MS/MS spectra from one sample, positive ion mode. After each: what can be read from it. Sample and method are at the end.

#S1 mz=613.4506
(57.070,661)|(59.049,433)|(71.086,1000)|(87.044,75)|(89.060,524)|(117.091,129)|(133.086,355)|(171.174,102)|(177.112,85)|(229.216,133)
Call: Ion formula C31H65O11+; adduct and structure open. Likely class: Organooxygen compounds. Estimated probability 0.97. RT 6.8 min.
Peaks:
- 57.070 = C4H9+
- 59.049 = C3H7O+
- 71.086 = C5H11+
- 87.044 = C4H7O2+
- 89.060 = C4H9O2+
- 117.091 = C6H13O2+
- 171.174 = C11H23O+
- 177.112 = C8H17O4+
- 229.216 = C14H29O2+

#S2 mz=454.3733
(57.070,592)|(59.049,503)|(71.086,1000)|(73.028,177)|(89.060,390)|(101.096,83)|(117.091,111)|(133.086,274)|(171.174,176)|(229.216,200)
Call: Likely formula C23H48O7 ([M+NH4]+, ion C23H52NO7+). Likely class: Organooxygen compounds. Estimated probability 0.99. RT 6.8 min.
Peaks:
- 57.070 = C4H9+
- 59.049 = C3H7O+
- 71.086 = C5H11+
- 73.028 = C3H5O2+
- 89.060 = C4H9O2+
- 101.096 = C6H13O+
- 117.091 = C6H13O2+
- 171.174 = C11H23O+
- 229.216 = C14H29O2+
Ranked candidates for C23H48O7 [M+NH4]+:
- 18% CCCCCCCCOCC(C)OCC(C)OCC(C)OCCOCCOCCO (in silico)
- 82% not listed

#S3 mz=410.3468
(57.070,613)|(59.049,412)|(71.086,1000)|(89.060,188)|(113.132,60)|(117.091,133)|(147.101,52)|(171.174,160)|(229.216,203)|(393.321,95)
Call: Likely formula C21H44O6 ([M+NH4]+, ion C21H48NO6+). Likely class: Organooxygen compounds. Estimated probability 0.97. RT 6.8 min.
Peaks:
- 57.070 = C4H9+
- 59.049 = C3H7O+
- 71.086 = C5H11+
- 113.132 = C8H17+
- 117.091 = C6H13O2+
- 147.101 = C7H15O3+
- 171.174 = C11H23O+
- 393.321 = C21H45O6+
Ranked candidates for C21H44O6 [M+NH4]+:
- 11% CCCCCCCCOCC(C)OCC(C)OCC(C)OCCOCCO (in silico)
- 89% not listed

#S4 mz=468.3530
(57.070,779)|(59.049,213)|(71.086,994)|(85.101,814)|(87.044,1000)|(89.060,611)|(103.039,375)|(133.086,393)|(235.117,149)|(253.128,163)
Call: Likely formula C23H46O8 ([M+NH4]+, ion C23H50NO8+). Likely class: Carboxylic acids and derivatives. Estimated probability 0.94. RT 6.9 min.
Peaks:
- 57.070 = C4H9+
- 59.049 = C3H7O+
- 71.086 = C5H11+
- 85.101 = C6H13+
- 87.044 = C4H7O2+
- 89.060 = C4H9O2+
- 103.039 = C4H7O3+
- 235.117 = C10H19O6+
- 253.128 = C10H21O7+
Ranked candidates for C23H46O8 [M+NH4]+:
- 15% CCCCCCCCCCOCC(C)OCCOCCOCCOCCOCC(=O)O (in silico)
- 85% not listed

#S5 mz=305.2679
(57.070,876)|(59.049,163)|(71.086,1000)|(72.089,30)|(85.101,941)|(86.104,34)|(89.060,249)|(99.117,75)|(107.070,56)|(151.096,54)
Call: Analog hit: Triethylene Glycol Monododecyl Ether | CCCCCCCCCCCCOCCOCCOCCO | [M+H]+ | delta -14.0157 | -CH2. Ion C17H37O4+, neutral C17H36O4. Reads as one CH2 fewer (demethylated form or lower homolog). The formula is firmer than the structure. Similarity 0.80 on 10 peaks. RT 6.9 min.
Peaks:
- 57.070 = C4H9+
- 59.049 = C3H7O+
- 71.086 = C5H11+
- 85.101 = C6H13+
- 99.117 = C7H15+
- 107.070 = C4H11O3+
- 151.096 = C6H15O4+

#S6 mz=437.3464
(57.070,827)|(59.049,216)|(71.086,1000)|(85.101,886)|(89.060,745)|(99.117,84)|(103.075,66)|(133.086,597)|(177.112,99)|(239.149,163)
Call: Ion formula C23H49O7+; adduct and structure open. Likely class: Organooxygen compounds. Estimated probability 1.00. RT 7.0 min.
Peaks:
- 57.070 = C4H9+
- 59.049 = C3H7O+
- 71.086 = C5H11+
- 85.101 = C6H13+
- 89.060 = C4H9O2+
- 99.117 = C7H15+
- 103.075 = C5H11O2+
- 177.112 = C8H17O4+
- 239.149 = C10H23O6+

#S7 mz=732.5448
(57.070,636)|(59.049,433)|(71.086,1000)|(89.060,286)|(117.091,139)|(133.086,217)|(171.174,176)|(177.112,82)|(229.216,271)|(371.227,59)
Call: Likely formula C36H74O13 ([M+NH4]+, ion C36H78NO13+). Likely class: Organooxygen compounds. Estimated probability 0.94. RT 7.0 min.
Peaks:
- 57.070 = C4H9+
- 59.049 = C3H7O+
- 71.086 = C5H11+
- 89.060 = C4H9O2+
- 117.091 = C6H13O2+
- 171.174 = C11H23O+
- 177.112 = C8H17O4+
- 229.216 = C14H29O2+
- 371.227 = C16H35O9+
Ranked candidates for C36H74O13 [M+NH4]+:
- 17% CCCCCCCCOCC(C)OCC(C)OCC(C)OCC(C)OCCOCCOCCOCCOCCOCCOCCOCCO (in silico)
- 83% not listed

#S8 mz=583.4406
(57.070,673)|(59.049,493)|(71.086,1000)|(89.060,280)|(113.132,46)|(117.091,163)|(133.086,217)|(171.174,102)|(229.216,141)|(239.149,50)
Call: Ion formula C30H63O10+; adduct and structure open. Likely class: Organooxygen compounds. Estimated probability 0.97. RT 7.1 min.
Peaks:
- 57.070 = C4H9+
- 59.049 = C3H7O+
- 71.086 = C5H11+
- 89.060 = C4H9O2+
- 113.132 = C8H17+
- 117.091 = C6H13O2+
- 171.174 = C11H23O+
- 229.216 = C14H29O2+
- 239.149 = C10H23O6+

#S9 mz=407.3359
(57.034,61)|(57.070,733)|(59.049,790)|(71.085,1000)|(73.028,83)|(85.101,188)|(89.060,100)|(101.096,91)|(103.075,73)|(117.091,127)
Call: Likely formula C22H46O6 ([M+H]+, ion C22H47O6+). Likely class: Organooxygen compounds. Estimated probability 0.96. RT 7.1 min.
Peaks:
- 57.034 = C3H5O+
- 57.070 = C4H9+
- 59.049 = C3H7O+
- 71.085 = C5H11+
- 73.028 = C3H5O2+
- 85.101 = C6H13+
- 101.096 = C6H13O+
- 103.075 = C5H11O2+
- 117.091 = C6H13O2+

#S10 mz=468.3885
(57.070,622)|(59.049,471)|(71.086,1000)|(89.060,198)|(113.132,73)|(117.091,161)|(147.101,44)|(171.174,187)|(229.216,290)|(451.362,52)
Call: Likely formula C24H50O7 ([M+NH4]+, ion C24H54NO7+). Likely class: Organooxygen compounds. Estimated probability 0.98. RT 7.1 min.
Peaks:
- 57.070 = C4H9+
- 59.049 = C3H7O+
- 71.086 = C5H11+
- 113.132 = C8H17+
- 117.091 = C6H13O2+
- 147.101 = C7H15O3+
- 171.174 = C11H23O+
- 229.216 = C14H29O2+
- 451.362 = C24H51O7+
Ranked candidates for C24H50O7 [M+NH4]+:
- 11% CCCCCCCCOCC(C)OCC(C)OCC(C)OCC(C)OCCOCCO (in silico)
- 3% CCCCC(CC)COCC(C)OCC(C)OCC(C)OCC(C)OCCOCCO (in silico)
- 86% not listed

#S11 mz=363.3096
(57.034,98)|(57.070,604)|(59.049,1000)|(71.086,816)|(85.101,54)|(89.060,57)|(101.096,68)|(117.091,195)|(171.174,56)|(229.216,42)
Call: Likely formula C20H42O5 ([M+H]+, ion C20H43O5+). Likely class: Organooxygen compounds. Estimated probability 0.96. RT 7.2 min.
Peaks:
- 57.034 = C3H5O+
- 57.070 = C4H9+
- 59.049 = C3H7O+
- 71.086 = C5H11+
- 85.101 = C6H13+
- 101.096 = C6H13O+
- 117.091 = C6H13O2+
- 171.174 = C11H23O+
- 229.216 = C14H29O2+
Ranked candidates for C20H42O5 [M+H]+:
- 17% CCCCC(CC)COCC(C)OCC(C)OCC(C)OCC(C)O
- 14% CCCCCCCCOCC(C)OCC(C)OCC(C)OCC(C)O
- 7% 3,6,9,12-Tetraoxatetracosan-1-ol, CCCCCCCCCCCCOCCOCCOCCOCCO
- 4% 2-[2-[2-(2-octoxypropoxy)propoxy]propoxy]propan-1-ol, CCCCCCCCOC(C)COC(C)COC(C)COC(C)CO
- 3% CCCCC(CC)COC(C)COC(C)COC(C)COC(C)CO
- 55% not listed

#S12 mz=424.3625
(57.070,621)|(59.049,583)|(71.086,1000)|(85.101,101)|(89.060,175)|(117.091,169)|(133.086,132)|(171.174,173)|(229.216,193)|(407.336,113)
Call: Likely formula C22H46O6 ([M+NH4]+, ion C22H50NO6+). Likely class: Organooxygen compounds. Estimated probability 0.99. RT 7.2 min.
Peaks:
- 57.070 = C4H9+
- 59.049 = C3H7O+
- 71.086 = C5H11+
- 85.101 = C6H13+
- 117.091 = C6H13O2+
- 171.174 = C11H23O+
- 229.216 = C14H29O2+
- 407.336 = C22H47O6+

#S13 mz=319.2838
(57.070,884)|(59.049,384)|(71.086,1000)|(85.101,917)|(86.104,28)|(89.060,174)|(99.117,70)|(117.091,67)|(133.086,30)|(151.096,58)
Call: Ion formula C18H39O4+; adduct and structure open. Likely class: Organooxygen compounds. Estimated probability 0.99. RT 7.3 min.
Peaks:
- 57.070 = C4H9+
- 59.049 = C3H7O+
- 71.086 = C5H11+
- 85.101 = C6H13+
- 99.117 = C7H15+
- 117.091 = C6H13O2+
- 151.096 = C6H15O4+

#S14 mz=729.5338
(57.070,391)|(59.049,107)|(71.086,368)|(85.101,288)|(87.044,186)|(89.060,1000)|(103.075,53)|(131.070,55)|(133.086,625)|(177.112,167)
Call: Ion formula C37H77O13+; adduct and structure open. Likely class: Organooxygen compounds. Estimated probability 0.99. RT 7.5 min.
Peaks:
- 57.070 = C4H9+
- 59.049 = C3H7O+
- 71.086 = C5H11+
- 85.101 = C6H13+
- 87.044 = C4H7O2+
- 89.060 = C4H9O2+
- 103.075 = C5H11O2+
- 131.070 = C6H11O3+
- 177.112 = C8H17O4+

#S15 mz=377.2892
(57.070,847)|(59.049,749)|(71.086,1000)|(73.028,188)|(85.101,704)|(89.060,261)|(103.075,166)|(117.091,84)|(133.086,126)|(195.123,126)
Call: Likely formula C20H40O6 ([M+H]+, ion C20H41O6+). Estimated probability 0.92. RT 7.6 min.
Peaks:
- 57.070 = C4H9+
- 59.049 = C3H7O+
- 71.086 = C5H11+
- 73.028 = C3H5O2+
- 85.101 = C6H13+
- 89.060 = C4H9O2+
- 103.075 = C5H11O2+
- 117.091 = C6H13O2+
- 195.123 = C8H19O5+

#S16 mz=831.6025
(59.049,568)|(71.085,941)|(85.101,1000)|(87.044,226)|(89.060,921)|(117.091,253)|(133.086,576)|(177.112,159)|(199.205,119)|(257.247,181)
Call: Likely formula C42H86O15 ([M+H]+, ion C42H87O15+). Likely class: Organooxygen compounds. Estimated probability 0.91. RT 7.7 min.
Peaks:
- 59.049 = C3H7O+
- 71.085 = C5H11+
- 85.101 = C6H13+
- 87.044 = C4H7O2+
- 89.060 = C4H9O2+
- 117.091 = C6H13O2+
- 177.112 = C8H17O4+
- 199.205 = C13H27O+
- 257.247 = C16H33O2+
Ranked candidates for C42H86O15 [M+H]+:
- 50% CCCCCCCCCCCCCCOCCOCCOCCOCCOCCOCCOCCOCCOCCOCCOCCOCCOCCOCCO
- 50% not listed

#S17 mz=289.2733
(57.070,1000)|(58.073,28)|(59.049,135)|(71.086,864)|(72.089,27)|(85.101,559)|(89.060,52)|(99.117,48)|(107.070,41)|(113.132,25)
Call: Likely formula C17H36O3 ([M+H]+, ion C17H37O3+). Estimated probability 0.98. RT 7.8 min.
Peaks:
- 57.070 = C4H9+
- 59.049 = C3H7O+
- 71.086 = C5H11+
- 85.101 = C6H13+
- 99.117 = C7H15+
- 107.070 = C4H11O3+
Ranked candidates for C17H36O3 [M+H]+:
- 28% 2-(2-tridecoxyethoxy)ethanol, CCCCCCCCCCCCCOCCOCCO
- 6% 2-[2-(11-methyldodecoxy)ethoxy]ethanol, CC(C)CCCCCCCCCCOCCOCCO
- 3% CCC(C)CCCCCCCCCOCCOCCO (in silico)
- 63% not listed

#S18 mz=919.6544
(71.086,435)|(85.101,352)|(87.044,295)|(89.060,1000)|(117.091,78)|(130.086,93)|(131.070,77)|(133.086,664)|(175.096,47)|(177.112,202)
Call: Ion formula C46H95O17+; adduct and structure open. Another ion of the same compound would help confirm this. Estimated probability 0.92. RT 7.8 min.
Peaks:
- 71.086 = C5H11+
- 85.101 = C6H13+
- 87.044 = C4H7O2+
- 89.060 = C4H9O2+
- 117.091 = C6H13O2+
- 131.070 = C6H11O3+
- 175.096 = C8H15O4+
- 177.112 = C8H17O4+

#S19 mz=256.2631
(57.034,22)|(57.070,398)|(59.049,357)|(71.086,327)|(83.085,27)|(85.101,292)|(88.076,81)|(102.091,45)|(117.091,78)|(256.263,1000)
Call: Likely formula C16H33NO ([M+H]+, ion C16H34NO+). Likely class: Fatty Acyls. Estimated probability 0.91. RT 7.8 min.
Peaks:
- 57.034 = C3H5O+
- 57.070 = C4H9+
- 59.049 = C3H7O+
- 71.086 = C5H11+
- 83.085 = C6H11+
- 85.101 = C6H13+
- 88.076 = C4H10NO+
- 102.091 = C5H12NO+
- 256.263 = C16H34NO+ (precursor)
Ranked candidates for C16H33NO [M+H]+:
- 30% Palmitamide, CCCCCCCCCCCCCCCC(N)=O
- 70% not listed

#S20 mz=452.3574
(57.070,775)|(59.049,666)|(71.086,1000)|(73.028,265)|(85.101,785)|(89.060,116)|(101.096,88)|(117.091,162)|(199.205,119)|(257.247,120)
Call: Likely formula C23H46O7 ([M+NH4]+, ion C23H50NO7+). Estimated probability 0.90. RT 7.9 min.
Peaks:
- 57.070 = C4H9+
- 59.049 = C3H7O+
- 71.086 = C5H11+
- 73.028 = C3H5O2+
- 85.101 = C6H13+
- 89.060 = C4H9O2+
- 101.096 = C6H13O+
- 117.091 = C6H13O2+
- 199.205 = C13H27O+
- 257.247 = C16H33O2+

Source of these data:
Source given for the study: built environment
Instrument: Q Exactive
Study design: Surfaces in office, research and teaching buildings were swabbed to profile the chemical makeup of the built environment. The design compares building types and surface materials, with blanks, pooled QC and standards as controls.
Setting: office building
Method: C18 positive ESI Q Exactive Plus
Material: metal surface swab
Extract: 50% ethanol
Surface location: water_fountain
Study: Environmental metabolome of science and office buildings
Tags: built environment
Repository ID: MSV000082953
